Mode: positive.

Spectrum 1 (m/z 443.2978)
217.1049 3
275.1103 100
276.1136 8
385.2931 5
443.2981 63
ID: Likely formula C22H44O7 ([M+Na]+, ion C22H44NaO7+). (p = 0.99). Elutes at 19.2 min.
Chance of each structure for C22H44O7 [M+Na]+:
  3,6,9,12,15-Pentaoxaheptacosanoicacid, CCCCCCCCCCCCOCCOCCOCCOCCOCC(=O)O (0.30)
  CCCCCCCCCCCCOC(=O)COCCOCCOCCOCCO (in silico) (0.06)
  not listed (0.64)
Assigned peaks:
  275.1103 C10H20NaO7+ (C12H24 lost)
  385.2931 C20H42NaO5+ (C2H2O2 lost)
  443.2981 C22H44NaO7+ precursor

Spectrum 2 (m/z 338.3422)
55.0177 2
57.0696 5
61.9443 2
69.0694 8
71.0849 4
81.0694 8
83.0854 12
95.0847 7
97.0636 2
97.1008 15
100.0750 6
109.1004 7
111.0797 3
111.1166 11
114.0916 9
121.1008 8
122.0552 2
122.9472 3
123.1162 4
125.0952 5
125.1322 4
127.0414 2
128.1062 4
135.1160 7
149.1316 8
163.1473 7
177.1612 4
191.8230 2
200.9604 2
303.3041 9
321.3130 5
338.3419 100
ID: [M+H]+ of FA 22:1 amide, C22H43NO. (p = 0.95). Elutes at 22.7 min.
Assigned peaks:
  55.0177 C3H3O+
  57.0696 C4H9+
  69.0694 C5H9+
  71.0849 C5H11+
  81.0694 C6H9+
  83.0854 C6H11+
  95.0847 C7H11+
  97.1008 C7H13+
  100.0750 C5H10NO+
  109.1004 C8H13+
  111.0797 C7H11O+
  111.1166 C8H15+
  114.0916 C6H12NO+
  121.1008 C9H13+
  123.1162 C9H15+
  125.0952 C8H13O+
  125.1322 C9H17+
  128.1062 C7H14NO+
  135.1160 C10H15+
  149.1316 C11H17+ (C11H27NO lost)
  163.1473 C12H19+ (C10H25NO lost)
  303.3041 C22H39+ (H2O + NH3 lost)
  338.3419 C22H44NO+ precursor

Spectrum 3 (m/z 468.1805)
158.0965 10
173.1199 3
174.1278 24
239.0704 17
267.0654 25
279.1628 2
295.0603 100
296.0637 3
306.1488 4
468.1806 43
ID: Likely formula C29H25NO5 ([M+H]+, ion C29H26NO5+). (p = 0.83). Elutes at 15.3 min.
Assigned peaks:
  158.0965 C11H12N+
  174.1278 C12H16N+
  239.0704 C15H11O3+
  267.0654 C16H11O4+
  295.0603 C17H11O5+ (C12H15N lost)
  306.1488 C20H20NO2+ (C9H6O3 lost)
  468.1806 C29H26NO5+ precursor

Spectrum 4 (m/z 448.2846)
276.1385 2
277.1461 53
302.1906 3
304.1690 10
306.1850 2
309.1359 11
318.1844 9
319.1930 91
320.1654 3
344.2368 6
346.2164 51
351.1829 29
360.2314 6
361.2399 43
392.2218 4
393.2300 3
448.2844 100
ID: Ion formula probably C29H38NO3+. (p = 0.86). Elutes at 21.2 min.
Assigned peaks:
  277.1461 C19H19NO+•
  304.1690 C21H22NO+ (C8H16O2 lost)
  309.1359 C19H19NO3+•
  318.1844 C22H24NO+ (C7H14O2 lost)
  319.1930 C22H25NO+•
  344.2368 C25H30N+ (C4H8O3 lost)
  346.2164 C24H28NO+ (C5H10O2 lost)
  351.1829 C22H25NO3+•
  360.2314 C25H30NO+ (C4H8O2 lost)
  361.2399 C25H31NO+•
  392.2218 C25H30NO3+ (C4H8 lost)
  448.2844 C29H38NO3+ precursor

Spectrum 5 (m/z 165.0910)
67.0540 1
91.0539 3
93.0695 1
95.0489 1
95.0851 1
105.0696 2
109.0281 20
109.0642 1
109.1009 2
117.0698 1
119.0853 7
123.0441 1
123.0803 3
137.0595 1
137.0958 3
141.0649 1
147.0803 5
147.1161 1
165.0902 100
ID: Composition C10H13O2+; not identified further. (p = 1.00). Elutes at 10.5 min.
Assigned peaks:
  91.0539 C7H7+ (C3H6O2 lost)
  93.0695 C7H9+ (C3H4O2 lost)
  95.0489 C6H7O+ (C4H6O lost)
  105.0696 C8H9+ (C2H4O2 lost)
  109.0281 C6H5O2+ (C4H8 lost)
  109.0642 C7H9O+ (C3H4O lost)
  109.1009 C8H13+ (C2O2 lost)
  117.0698 C9H9+ (CH4O2 lost)
  119.0853 C9H11+ (CH2O2 lost)
  123.0441 C7H7O2+ (C3H6 lost)
  123.0803 C8H11O+ (C2H2O lost)
  137.0595 C8H9O2+ (C2H4 lost)
  137.0958 C9H13O+ (CO lost)
  147.0803 C10H11O+ (H2O lost)
  165.0902 C10H13O2+ precursor

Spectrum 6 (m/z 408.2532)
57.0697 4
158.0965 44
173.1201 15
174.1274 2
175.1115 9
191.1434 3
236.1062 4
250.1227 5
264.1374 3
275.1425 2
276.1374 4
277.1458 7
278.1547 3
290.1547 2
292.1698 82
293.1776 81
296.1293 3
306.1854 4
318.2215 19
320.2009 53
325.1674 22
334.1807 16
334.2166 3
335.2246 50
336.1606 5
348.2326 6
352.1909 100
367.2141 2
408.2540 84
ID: Composition C26H34NO3+; not identified further. (p = 1.00). Elutes at 18.7 min.
Assigned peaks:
  57.0697 C4H9+
  158.0965 C11H12N+
  173.1201 C12H15N+•
  175.1115 C12H15O+
  250.1227 C17H16NO+ (C9H18O2 lost)
  292.1698 C20H22NO+ (C6H12O2 lost)
  293.1776 C20H23NO+•
  318.2215 C23H28N+ (C3H6O3 lost)
  320.2009 C22H26NO+ (C4H8O2 lost)
  325.1674 C20H23NO3+•
  334.1807 C22H24NO2+ (C4H10O lost)
  335.2246 C23H29NO+•
  348.2326 C24H30NO+ (C2H4O2 lost)
  352.1909 C22H26NO3+ (C4H8 lost)
  408.2540 C26H34NO3+ precursor

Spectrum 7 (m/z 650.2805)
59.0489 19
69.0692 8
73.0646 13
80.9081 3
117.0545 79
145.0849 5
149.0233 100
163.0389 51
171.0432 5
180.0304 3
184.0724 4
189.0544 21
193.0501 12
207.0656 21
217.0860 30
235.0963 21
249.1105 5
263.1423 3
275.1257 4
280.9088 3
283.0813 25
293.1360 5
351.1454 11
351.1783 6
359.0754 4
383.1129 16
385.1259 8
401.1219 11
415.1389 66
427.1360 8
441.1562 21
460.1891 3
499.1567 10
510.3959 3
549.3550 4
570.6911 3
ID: Likely formula C32H40O13 ([M+NH4]+, ion C32H44NO13+). (p = 0.95). Elutes at 18.4 min.
Assigned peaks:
  59.0489 C3H7O+
  69.0692 C5H9+
  73.0646 C4H9O+
  117.0545 C5H9O3+
  145.0849 C7H13O3+
  149.0233 C8H5O3+
  163.0389 C9H7O3+
  171.0432 C11H7O2+
  189.0544 C11H9O3+
  193.0501 C10H9O4+
  207.0656 C11H11O4+
  217.0860 C13H13O3+
  235.0963 C13H15O4+
  283.0813 C13H15O7+
  351.1454 C21H21NO4+•
  359.0754 C18H15O8+
  383.1129 C21H19O7+
  401.1219 C21H21O8+
  415.1389 C22H23O8+

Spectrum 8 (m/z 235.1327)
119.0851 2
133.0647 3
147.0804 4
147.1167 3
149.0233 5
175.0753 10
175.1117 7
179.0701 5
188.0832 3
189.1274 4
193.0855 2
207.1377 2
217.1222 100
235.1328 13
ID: Level 3: related to the [M+H-H2O]+ ion of delta-CEHC, Cc1cc(O)cc2c1OC(C)(CCC(=O)O)CC2, with +H2 (+2.0157 Da). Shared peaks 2, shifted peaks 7. That gives C14H19O3+. The link is tentative. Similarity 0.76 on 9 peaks. Elutes at 18.0 min.
Assigned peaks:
  175.0753 C11H11O2+ (C3H8O lost)
  175.1117 C12H15O+ (C2H4O2 lost)
  179.0701 C10H11O3+ (C4H8 lost)
  189.1274 C13H17O+ (CH2O2 lost)
  193.0855 C11H13O3+ (C3H6 lost)
  207.1377 C13H19O2+ (CO lost)
  217.1222 C14H17O2+ (H2O lost)
  235.1328 C14H19O3+ precursor

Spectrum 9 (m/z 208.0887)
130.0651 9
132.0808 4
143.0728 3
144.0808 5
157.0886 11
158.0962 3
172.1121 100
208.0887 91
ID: Likely formula C12H14ClN ([M+H]+, ion C12H15ClN+). (p = 0.96). Elutes at 16.5 min.
Assigned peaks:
  130.0651 C9H8N+ (C3H7Cl lost)
  144.0808 C10H10N+ (C2H5Cl lost)
  172.1121 C12H14N+ (HCl lost)
  208.0887 C12H15ClN+ precursor

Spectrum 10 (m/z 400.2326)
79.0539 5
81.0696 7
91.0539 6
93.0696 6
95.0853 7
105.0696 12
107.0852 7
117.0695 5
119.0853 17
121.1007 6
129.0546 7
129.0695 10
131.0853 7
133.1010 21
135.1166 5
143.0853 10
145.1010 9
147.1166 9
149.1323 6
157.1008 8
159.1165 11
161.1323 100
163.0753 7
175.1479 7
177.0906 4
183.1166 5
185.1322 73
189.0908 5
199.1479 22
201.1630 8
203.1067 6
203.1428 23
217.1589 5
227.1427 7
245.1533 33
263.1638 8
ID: Likely formula C20H30O7 ([M+NH4]+, ion C20H34NO7+). (p = 0.99). Elutes at 15.8 min.
Assigned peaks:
  79.0539 C6H7+
  81.0696 C6H9+
  91.0539 C7H7+
  93.0696 C7H9+
  95.0853 C7H11+
  105.0696 C8H9+
  107.0852 C8H11+
  117.0695 C9H9+
  119.0853 C9H11+
  121.1007 C9H13+
  129.0546 C6H9O3+
  129.0695 C10H9+
  131.0853 C10H11+
  133.1010 C10H13+
  135.1166 C10H15+
  143.0853 C11H11+
  145.1010 C11H13+
  147.1166 C11H15+
  149.1323 C11H17+
  157.1008 C12H13+
  159.1165 C12H15+
  161.1323 C12H17+
  163.0753 C10H11O2+
  175.1479 C13H19+
  177.0906 C11H13O2+
  183.1166 C14H15+
  185.1322 C14H17+
  189.0908 C12H13O2+
  199.1479 C15H19+
  201.1630 C15H21+ (C5H13NO7 lost)
  203.1067 C13H15O2+ (C7H19NO5 lost)
  203.1428 C14H19O+ (C6H15NO6 lost)
  217.1589 C15H21O+ (C5H13NO6 lost)
  263.1638 C16H23O3+ (C4H11NO4 lost)

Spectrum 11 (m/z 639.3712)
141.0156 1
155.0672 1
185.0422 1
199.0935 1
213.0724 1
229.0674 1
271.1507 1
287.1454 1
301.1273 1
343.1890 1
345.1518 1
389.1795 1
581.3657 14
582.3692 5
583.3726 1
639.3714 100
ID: Likely formula C32H56O11 ([M+Na]+, ion C32H56NaO11+). (p = 0.98). Elutes at 18.8 min.
Chance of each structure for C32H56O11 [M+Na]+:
  CCCCCCCCc1ccccc1OCCOCCOCCOCCOCCOCCOCCOCCOCC(=O)O (0.10)
  CCCCCCCCc1ccc(OCCOCCOCCOCCOCCOCCOCCOCCOCC(=O)O)cc1 (0.07)
  CC(C)(C)CC(C)(C)c1ccc(OCCOCCOCCOCCOCCOCCOCCOCCOCC(=O)O)cc1 (in silico) (0.03)
  not listed (0.80)
Assigned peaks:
  141.0156 C4H6NaO4+
  155.0672 C6H12NaO3+
  185.0422 C6H10NaO5+
  213.0724 C8H14NaO5+
  229.0674 C8H14NaO6+
  271.1507 C12H24NaO5+
  287.1454 C12H24NaO6+
  301.1273 C14H21O7+
  343.1890 C21H27O4+
  345.1518 C14H26NaO8+
  389.1795 C18H29O9+
  581.3657 C30H54NaO9+ (C2H2O2 lost)
  639.3714 C32H56NaO11+ precursor

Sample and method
Source given for the study: environmental samples
Instrument: Q Exactive
Study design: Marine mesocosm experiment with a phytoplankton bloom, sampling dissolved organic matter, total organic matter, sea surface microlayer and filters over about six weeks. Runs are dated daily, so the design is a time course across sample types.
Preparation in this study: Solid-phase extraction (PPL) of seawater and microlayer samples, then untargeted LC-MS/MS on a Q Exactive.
Setting: seaspray mesocosm
Material: dissolved organic matter
Extract: solid-phase extraction (PPL)
Data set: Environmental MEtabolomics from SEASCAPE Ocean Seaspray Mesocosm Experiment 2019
